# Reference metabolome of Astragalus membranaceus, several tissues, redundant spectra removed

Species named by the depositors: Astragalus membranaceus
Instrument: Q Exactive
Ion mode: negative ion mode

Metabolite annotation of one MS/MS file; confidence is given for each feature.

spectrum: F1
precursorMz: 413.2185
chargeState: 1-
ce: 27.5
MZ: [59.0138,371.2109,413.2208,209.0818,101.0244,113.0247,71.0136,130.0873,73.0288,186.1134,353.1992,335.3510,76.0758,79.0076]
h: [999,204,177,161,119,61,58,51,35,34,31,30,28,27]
label: ["C2H3O2-",null,"C21H33O8- precursor","C11H13O4-","C4H5O3-","C5H5O3-","C3H3O2-",null,null,null,null,null,null,null]
-> C21H33O8-; most likely C21H34O8 as [M-H]-. No structure assigned.
Chance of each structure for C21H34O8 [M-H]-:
  CC(=O)OC1C(OC(C)CCC2C(C)=CC(=O)CC2(C)C)OC(CO)C(O)C1O (in silico) (0.10)
  something else (0.90)

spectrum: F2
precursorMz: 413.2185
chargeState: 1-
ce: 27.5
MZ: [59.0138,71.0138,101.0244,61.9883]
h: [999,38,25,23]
label: ["C2H3O2-",null,null,null]
-> Composition C21H33O8-; not identified further.

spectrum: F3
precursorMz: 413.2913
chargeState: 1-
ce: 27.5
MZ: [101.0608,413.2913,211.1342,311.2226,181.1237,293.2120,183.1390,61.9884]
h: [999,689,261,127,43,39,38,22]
label: ["C5H9O2-","C23H41O6- precursor","C12H19O3-","C18H31O4-","C11H17O2-",null,null,null]
-> Composition C23H41O6-; not identified further. Class: Fatty Acyls.

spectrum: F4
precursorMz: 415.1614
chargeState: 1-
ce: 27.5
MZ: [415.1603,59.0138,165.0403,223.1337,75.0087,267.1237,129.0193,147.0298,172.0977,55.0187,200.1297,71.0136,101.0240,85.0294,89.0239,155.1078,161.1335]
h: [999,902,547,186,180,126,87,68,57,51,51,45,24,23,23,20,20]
label: ["C19H27O10- precursor","C2H3O2-","C5H9O6-","C13H19O3-","C2H3O3-","C14H19O5-","C5H5O4-","C5H7O5-",null,"C3H3O-",null,"C3H3O2-",null,null,null,null,null]
-> C19H27O10-; most likely C19H28O10 as [M-H]-. No structure assigned.

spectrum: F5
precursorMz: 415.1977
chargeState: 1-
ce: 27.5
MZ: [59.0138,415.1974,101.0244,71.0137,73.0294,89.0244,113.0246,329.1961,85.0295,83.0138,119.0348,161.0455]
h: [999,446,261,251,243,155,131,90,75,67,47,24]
label: ["C2H3O2-","C20H31O9- precursor","C4H5O3-","C3H3O2-","C3H5O2-","C3H5O3-","C5H5O3-",null,"C4H5O2-","C4H3O2-","C4H7O4-",null]
-> C20H31O9-; most likely C20H32O9 as [M-H]-. No structure assigned.

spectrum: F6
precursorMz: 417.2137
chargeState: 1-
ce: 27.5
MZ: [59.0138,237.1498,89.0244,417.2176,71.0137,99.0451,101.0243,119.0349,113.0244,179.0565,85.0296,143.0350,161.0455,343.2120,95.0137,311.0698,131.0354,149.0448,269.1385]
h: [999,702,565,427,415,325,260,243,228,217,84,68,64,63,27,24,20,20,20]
label: ["C2H3O2-","C14H21O3-","C3H5O3-","C20H33O9- precursor","C3H3O2-","C5H7O2-","C4H5O3-","C4H7O4-","C5H5O3-","C6H11O6-","C4H5O2-","C6H7O4-","C6H9O5-","C18H31O6- (C2H2O3 lost)",null,null,null,null,null]
-> Composition C20H33O9-; not identified further.

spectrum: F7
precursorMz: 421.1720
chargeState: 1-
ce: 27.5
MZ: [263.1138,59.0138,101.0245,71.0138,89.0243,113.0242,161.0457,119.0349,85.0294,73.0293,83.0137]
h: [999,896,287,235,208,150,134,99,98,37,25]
label: ["C11H19O7-","C2H3O2-","C4H5O3-","C3H3O2-","C3H5O3-","C5H5O3-","C6H9O5-","C4H7O4-","C4H5O2-",null,null]
-> Composition C18H29O11-; not identified further.

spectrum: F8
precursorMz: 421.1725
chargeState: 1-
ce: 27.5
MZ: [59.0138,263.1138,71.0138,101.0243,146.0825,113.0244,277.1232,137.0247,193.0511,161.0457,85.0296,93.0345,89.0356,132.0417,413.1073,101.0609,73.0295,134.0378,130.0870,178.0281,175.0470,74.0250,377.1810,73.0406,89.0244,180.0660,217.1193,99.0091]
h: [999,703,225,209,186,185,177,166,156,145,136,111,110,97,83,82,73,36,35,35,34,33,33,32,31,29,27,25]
label: ["C2H3O2-","C11H19O7-","C3H3O2-","C4H5O3-",null,"C5H5O3-",null,"C7H5O3-","C10H9O4-","C6H9O5-","C4H5O2-","C6H5O-",null,null,null,"C5H9O2-","C3H5O2-",null,null,null,null,null,null,null,null,null,null,null]
-> Composition C18H29O11-; not identified further.

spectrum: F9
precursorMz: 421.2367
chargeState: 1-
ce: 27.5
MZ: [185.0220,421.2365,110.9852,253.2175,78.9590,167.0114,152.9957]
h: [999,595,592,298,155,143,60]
label: ["C4H10O6P-","C20H38O7P- precursor","CH4O4P-","C16H29O2-","O3P-","C4H8O5P-","C3H6O5P-"]
-> C20H38O7P-; most likely C20H39O7P as [M-H]-. No structure assigned. Class: Glycerophospholipids.
Chance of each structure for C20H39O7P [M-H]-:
  CCCCCCC=CCCCCCCCC(=O)OCC(O)COP(=O)(O)OC (in silico) (0.17)
  something else (0.83)

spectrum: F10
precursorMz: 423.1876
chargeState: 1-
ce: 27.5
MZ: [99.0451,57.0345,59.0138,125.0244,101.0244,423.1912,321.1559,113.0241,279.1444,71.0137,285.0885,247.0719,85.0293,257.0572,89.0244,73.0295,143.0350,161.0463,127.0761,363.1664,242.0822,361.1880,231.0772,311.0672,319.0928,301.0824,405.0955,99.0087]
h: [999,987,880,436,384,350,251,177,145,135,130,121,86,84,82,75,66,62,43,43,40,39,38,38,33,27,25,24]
label: ["C5H7O2-","C3H5O-","C2H3O2-","C6H5O3-","C4H5O3-","C18H31O11- precursor","C14H25O8-","C5H5O3-","C12H23O7-","C3H3O2-",null,null,"C4H5O2-",null,"C3H5O3-","C3H5O2-","C6H7O4-","C6H9O5-","C7H11O2-","C16H27O9- (C2H4O2 lost)",null,null,null,null,null,null,null,null]
-> Composition C18H31O11-; not identified further. Class: Saccharolipids.

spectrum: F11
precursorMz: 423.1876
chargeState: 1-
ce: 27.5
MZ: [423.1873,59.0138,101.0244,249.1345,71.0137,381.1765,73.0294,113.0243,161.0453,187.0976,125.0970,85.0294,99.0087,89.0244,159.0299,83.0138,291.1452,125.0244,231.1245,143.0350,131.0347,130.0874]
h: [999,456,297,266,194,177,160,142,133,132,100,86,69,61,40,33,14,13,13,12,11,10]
label: ["C18H31O11- precursor","C2H3O2-","C4H5O3-","C11H21O6-","C3H3O2-","C16H29O10- (C2H2O lost)","C3H5O2-","C5H5O3-","C6H9O5-","C9H15O4-","C8H13O-","C4H5O2-","C4H3O3-","C3H5O3-","C6H7O5-","C4H3O2-",null,null,null,null,null,null]
-> Composition C18H31O11-; not identified further.

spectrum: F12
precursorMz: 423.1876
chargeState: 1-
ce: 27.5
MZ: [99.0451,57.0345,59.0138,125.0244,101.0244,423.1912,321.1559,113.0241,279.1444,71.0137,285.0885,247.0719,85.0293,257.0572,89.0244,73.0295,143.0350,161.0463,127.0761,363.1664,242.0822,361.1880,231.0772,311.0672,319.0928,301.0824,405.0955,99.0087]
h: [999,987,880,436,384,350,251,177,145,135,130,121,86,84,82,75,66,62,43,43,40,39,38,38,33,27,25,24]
label: ["C5H7O2-","C3H5O-","C2H3O2-","C6H5O3-","C4H5O3-","C18H31O11- precursor","C14H25O8-","C5H5O3-","C12H23O7-","C3H3O2-",null,null,"C4H5O2-",null,"C3H5O3-","C3H5O2-","C6H7O4-","C6H9O5-","C7H11O2-","C16H27O9- (C2H4O2 lost)",null,null,null,null,null,null,null,null]
-> Composition C18H31O11-; not identified further. Class: Saccharolipids.

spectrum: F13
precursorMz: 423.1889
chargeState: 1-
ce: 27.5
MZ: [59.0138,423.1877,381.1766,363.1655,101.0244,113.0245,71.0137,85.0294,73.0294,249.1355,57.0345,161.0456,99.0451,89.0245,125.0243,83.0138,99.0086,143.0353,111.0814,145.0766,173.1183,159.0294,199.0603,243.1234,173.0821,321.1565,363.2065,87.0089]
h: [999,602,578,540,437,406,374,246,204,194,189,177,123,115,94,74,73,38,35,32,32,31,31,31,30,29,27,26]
label: ["C2H3O2-","C18H31O11- precursor","C16H29O10- (C2H2O lost)","C16H27O9- (C2H4O2 lost)","C4H5O3-","C5H5O3-","C3H3O2-","C4H5O2-","C3H5O2-","C11H21O6-","C3H5O-","C6H9O5-","C5H7O2-","C3H5O3-","C6H5O3-","C4H3O2-","C4H3O3-",null,null,null,null,null,null,null,null,null,null,null]
-> Composition C18H31O11-; not identified further.

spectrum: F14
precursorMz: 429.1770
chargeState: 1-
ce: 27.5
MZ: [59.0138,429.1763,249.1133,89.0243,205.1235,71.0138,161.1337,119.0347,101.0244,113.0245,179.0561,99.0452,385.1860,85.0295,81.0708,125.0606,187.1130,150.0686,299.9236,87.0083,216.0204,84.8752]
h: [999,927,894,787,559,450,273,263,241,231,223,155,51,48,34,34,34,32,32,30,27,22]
label: ["C2H3O2-","C20H29O10- precursor","C14H17O4-","C3H5O3-","C13H17O2-","C3H3O2-",null,"C4H7O4-","C4H5O3-","C5H5O3-",null,"C5H7O2-",null,"C4H5O2-",null,null,null,null,null,"C3H3O3-",null,null]
-> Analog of 12:4+3O fatty acyl hexoside (O=C(O)CC1CCC(=O)C1CC=CCCOC1OC(CO)C(O)C(O)C1O); mass difference +42.0106, +C2H2O. Ion C20H29O10-, neutral C20H30O10. Suggests an acetyl group added. The scaffold is a hypothesis.

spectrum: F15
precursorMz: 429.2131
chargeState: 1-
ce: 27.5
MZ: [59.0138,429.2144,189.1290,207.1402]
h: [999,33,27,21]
label: ["C2H3O2-","C21H33O9- precursor",null,null]
-> Level 4: C21H33O9-.

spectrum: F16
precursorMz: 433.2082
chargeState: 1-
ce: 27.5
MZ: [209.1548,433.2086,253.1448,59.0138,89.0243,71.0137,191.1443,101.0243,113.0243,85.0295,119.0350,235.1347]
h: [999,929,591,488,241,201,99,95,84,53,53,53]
label: ["C13H21O2-","C20H33O10- precursor","C14H21O4-","C2H3O2-","C3H5O3-","C3H3O2-","C13H19O-","C4H5O3-","C5H5O3-","C4H5O2-","C4H7O4-","C14H19O3-"]
-> Precursor ion composition C20H33O10-; no structure assigned.

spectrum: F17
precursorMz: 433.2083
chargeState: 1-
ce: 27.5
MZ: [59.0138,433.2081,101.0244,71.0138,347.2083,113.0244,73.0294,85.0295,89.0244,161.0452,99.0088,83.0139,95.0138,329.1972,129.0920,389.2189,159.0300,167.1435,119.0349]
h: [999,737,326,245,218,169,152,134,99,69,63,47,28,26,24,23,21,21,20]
label: ["C2H3O2-","C20H33O10- precursor","C4H5O3-","C3H3O2-","C17H31O7- (C3H2O3 lost)","C5H5O3-","C3H5O2-","C4H5O2-","C3H5O3-","C6H9O5-","C4H3O3-","C4H3O2-",null,null,null,null,null,null,null]
-> C20H33O10-; most likely C20H34O10 as [M-H]-. No structure assigned.

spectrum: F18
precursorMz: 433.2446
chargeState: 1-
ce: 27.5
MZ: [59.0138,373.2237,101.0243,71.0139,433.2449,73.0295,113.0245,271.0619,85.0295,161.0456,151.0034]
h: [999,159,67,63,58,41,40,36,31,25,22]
label: ["C2H3O2-","C19H33O7- (C2H4O2 lost)","C4H5O3-","C3H3O2-","C21H37O9- precursor","C3H5O2-","C5H5O3-",null,null,null,null]
-> Composition C21H37O9-; not identified further.

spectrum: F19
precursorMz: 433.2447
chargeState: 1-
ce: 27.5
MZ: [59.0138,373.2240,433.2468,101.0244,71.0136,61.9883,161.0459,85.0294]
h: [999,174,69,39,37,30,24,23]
label: ["C2H3O2-","C19H33O7- (C2H4O2 lost)","C21H37O9- precursor",null,null,null,null,null]
-> Composition C21H37O9-; not identified further.

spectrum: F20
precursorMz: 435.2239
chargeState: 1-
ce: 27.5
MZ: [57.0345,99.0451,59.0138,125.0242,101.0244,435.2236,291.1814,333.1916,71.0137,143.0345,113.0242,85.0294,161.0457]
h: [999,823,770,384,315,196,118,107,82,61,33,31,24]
label: ["C3H5O-","C5H7O2-","C2H3O2-","C6H5O3-","C4H5O3-","C20H35O10- precursor","C14H27O6-","C16H29O7-","C3H3O2-","C6H7O4-",null,null,null]
-> Composition C20H35O10-; not identified further. Class: Saccharolipids.

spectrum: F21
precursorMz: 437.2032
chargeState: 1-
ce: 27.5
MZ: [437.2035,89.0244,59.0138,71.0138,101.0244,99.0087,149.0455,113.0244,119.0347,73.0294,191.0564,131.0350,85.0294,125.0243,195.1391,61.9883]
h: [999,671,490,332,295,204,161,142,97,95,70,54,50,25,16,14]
label: ["C19H33O11- precursor","C3H5O3-","C2H3O2-","C3H3O2-","C4H5O3-","C4H3O3-","C5H9O5-","C5H5O3-","C4H7O4-","C3H5O2-","C7H11O6-","C5H7O4-","C4H5O2-",null,null,null]
-> Composition C19H33O11-; not identified further. Class: Fatty Acyls.

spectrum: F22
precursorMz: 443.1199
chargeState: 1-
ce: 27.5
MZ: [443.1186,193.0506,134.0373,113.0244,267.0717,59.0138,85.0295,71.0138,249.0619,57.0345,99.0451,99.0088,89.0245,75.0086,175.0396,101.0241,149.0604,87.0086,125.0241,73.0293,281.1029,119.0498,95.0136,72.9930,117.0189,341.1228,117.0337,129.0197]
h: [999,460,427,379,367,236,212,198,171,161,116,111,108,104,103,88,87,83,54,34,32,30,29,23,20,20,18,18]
label: ["C19H23O12- precursor","C10H9O4-","C8H6O2-•","C5H5O3-","C9H15O9-","C2H3O2-","C4H5O2-","C3H3O2-","C9H13O8-","C3H5O-","C5H7O2-","C4H3O3-","C3H5O3-","C2H3O3-","C10H7O3-","C4H5O3-","C9H9O2-","C3H3O3-","C6H5O3-","C3H5O2-","C14H17O6-","C8H7O-","C5H3O2-","C2HO3-","C4H5O4-",null,null,null]
-> Composition C19H23O12-; not identified further.
